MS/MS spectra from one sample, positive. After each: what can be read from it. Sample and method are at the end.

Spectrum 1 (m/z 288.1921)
[72.082]=23.4
[86.096]=100.0 (C5H12N+)
[114.066]=5.9 (C4H8N3O+)
[116.072]=11.8
[120.083]=4.9
[128.105]=6.0
[143.116]=7.3
[173.128]=19.5 (C8H17N2O2+)
[175.106]=14.0
[183.149]=5.2 (C10H19N2O+)
[185.165]=18.0 (C10H21N2O+)
[187.110]=5.3
[197.103]=6.4
[215.140]=9.1
Result: C13H26N3O4+; most likely C13H25N3O4 as [M+H]+. No structure assigned. Retention 0.6 min.

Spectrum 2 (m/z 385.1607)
[120.080]=62.0 (C8H10N+)
[154.050]=13.7 (C7H8NO3+)
[171.081]=28.0 (C12H11O+)
[187.109]=19.3
[192.032]=19.6
[198.091]=45.2 (C13H12NO+)
[202.085]=23.6
[246.112]=25.6 (C14H16NO3+)
[252.073]=22.5
[264.123]=63.3 (C14H18NO4+)
[301.119]=100.0 (C16H17N2O4+ loss of CH8O4)
[302.119]=13.1
[331.131]=15.9
[349.139]=29.5 (C17H21N2O6+ loss of 2 H2O)
Result: C17H25N2O8+; most likely C17H24N2O8 as [M+H]+. No structure assigned. Likely class: Carboxylic acids and derivatives. Retention 0.8 min.
Chance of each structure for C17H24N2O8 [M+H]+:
  O=C(O)CNC(=O)C(Cc1ccccc1)NCC(=O)C(O)C(O)C(O)CO (in silico) 0.09
  O=C(O)CNC(=O)C(Cc1ccccc1)NCC1(O)OC(CO)C(O)C1O (in silico) 0.06
  not listed 0.85

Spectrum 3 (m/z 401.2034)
[86.096]=10.5 (C5H12N+)
[95.061]=5.7 (C5H7N2+)
[129.103]=5.6 (C6H13N2O+)
[156.076]=8.1 (C6H10N3O2+)
[156.102]=7.4 (C8H14NO2+)
[173.092]=100.0 (C7H13N2O3+)
[174.097]=5.6
[201.123]=36.1 (C9H17N2O3+)
[282.180]=19.3 (C14H24N3O3+)
[283.183]=4.9
[294.186]=5.4
[328.189]=17.2
[382.198]=15.7
[399.227]=10.8
Result: C17H29N4O7+; most likely C17H28N4O7 as [M+H]+. No structure assigned. Retention 1.3 min.
Chance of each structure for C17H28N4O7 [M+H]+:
  CCC(C)C(NC(=O)C(N)CC(=O)O)C(=O)N1CCCC1C(=O)NCC(=O)O (in silico) 0.05
  CC(C)CC(NC(=O)C(N)CC(=O)O)C(=O)N1CCCC1C(=O)NCC(=O)O (in silico) 0.05
  not listed 0.90

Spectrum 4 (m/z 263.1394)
[70.066]=100.0 (C4H8N+)
[110.072]=13.1
[120.079]=25.2
[122.071]=15.0
[129.106]=4.9
[263.138]=8.2 (C14H19N2O3+ (precursor))
Result: C14H19N2O3+; most likely C14H18N2O3 as [M+H]+. No structure assigned. Likely class: Carboxylic acids and derivatives. Retention 1.3 min.
Chance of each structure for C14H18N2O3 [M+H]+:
  Prolylyphenylalanine, O=C(O)C(Cc1ccccc1)NC(=O)C1CCCN1 0.23
  not listed 0.77

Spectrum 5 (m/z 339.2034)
[110.071]=100.0 (C5H8N3+)
[142.122]=64.5 (C8H16NO+)
[143.125]=5.3
[146.063]=5.2
[152.082]=19.8 (C7H10N3O+)
[156.076]=69.1 (C6H10N3O2+)
[157.033]=5.1
[164.080]=17.7
[173.129]=5.2
[180.078]=4.7
[188.071]=22.4
[198.087]=16.7 (C8H12N3O3+)
[202.044]=5.0
[210.088]=13.6 (C9H12N3O3+)
Result: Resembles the [M+H]+ spectrum of a known compound (CCC=CCCCNCCC(=O)NC(Cc1cnc[nH]1)C(=O)O, m/z 323.2078); the precursor differs by +O. Likely C16H26N4O4, observed as [M+H]+. Treat the relationship as a lead only. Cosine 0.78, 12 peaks. Retention 0.9 min.

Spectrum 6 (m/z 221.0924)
[60.046]=2.9
[86.097]=15.0
[104.053]=3.9
[110.073]=2.9
[130.065]=68.8 (C9H8N+ loss of C2H5NO3)
[131.068]=5.4
[132.044]=100.0 (C8H6NO+ loss of C3H7NO2)
[132.102]=11.6
[133.048]=3.5
[157.075]=37.4 (C10H9N2+ loss of CH2O2 + H2O)
[158.060]=83.0 (C10H8NO+ loss of CH5NO2)
[159.065]=4.4
[173.130]=2.8
[175.087]=21.9 (C10H11N2O+ loss of CH2O2)
Result: C11H13N2O3+; most likely C11H12N2O3 as [M+H]+. No structure assigned. Likely class: Indoles and derivatives. Retention 0.6 min.
Chance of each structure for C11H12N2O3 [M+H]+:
  Oxindolylalanine, NC(CC1C(=O)Nc2ccccc21)C(=O)O 0.39
  2-amino-3-(3-hydroxyindol-3-yl)propanoic acid, NC(CC1(O)C=Nc2ccccc21)C(=O)O 0.05
  2-(3-amino-2-oxo-3,4-dihydro-1H-quinolin-4-yl)acetic acid, NC1C(=O)Nc2ccccc2C1CC(=O)O 0.04
  NC1CC2(O)C(O)c3ccccc3N2C1=O (in silico) 0.03
  not listed 0.49

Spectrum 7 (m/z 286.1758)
[70.066]=19.9 (C4H8N+)
[86.097]=16.4 (C5H12N+)
[110.073]=15.0
[112.076]=11.3 (C6H10NO+)
[127.086]=5.3 (C6H11N2O+)
[129.101]=5.2
[136.077]=5.6
[156.076]=11.5 (C6H10N3O2+)
[168.110]=5.8
[173.092]=100.0 (C7H13N2O3+)
[201.055]=6.2
[223.147]=8.7
Result: C13H24N3O4+; most likely C13H23N3O4 as [M+H]+. No structure assigned. Likely class: Carboxylic acids and derivatives. Retention 0.8 min.
Chance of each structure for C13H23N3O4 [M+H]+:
  Ile-Pro-Gly, CCC(C)C(N)C(=O)N1CCCC1C(=O)NCC(=O)O 0.08
  Leu-Pro-Gly, CC(C)CC(N)C(=O)N1CCCC1C(=O)NCC(=O)O 0.04
  not listed 0.88

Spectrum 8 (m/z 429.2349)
[70.066]=12.9 (C4H8N+)
[72.082]=4.1
[120.081]=5.4 (C8H10N+)
[169.100]=6.2
[169.133]=4.0
[185.091]=10.4 (C8H13N2O3+)
[187.110]=6.7
[215.139]=100.0 (C10H19N2O3+)
[216.145]=10.7
[217.118]=6.1 (C9H17N2O4+)
[229.153]=7.7
[295.129]=5.6 (C14H19N2O5+)
[312.157]=3.4
[330.166]=7.4 (C14H24N3O6+ loss of C5H9NO)
Result: C19H33N4O7+; most likely C19H32N4O7 as [M+H]+. No structure assigned. Retention 1.6 min.
Chance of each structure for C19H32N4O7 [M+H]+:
  CC(C)C(N)C(=O)NC(CC(=O)O)C(=O)N1CCCC1C(=O)NC(C(=O)O)C(C)C (in silico) 0.16
  not listed 0.84

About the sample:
Source given for the study: food metagenome
MS platform: maXis
Method: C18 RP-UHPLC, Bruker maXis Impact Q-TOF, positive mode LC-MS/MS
Extract: ethanol
Material: food and beverage
Study: Global Foodomics dataset 3500
Keywords: food
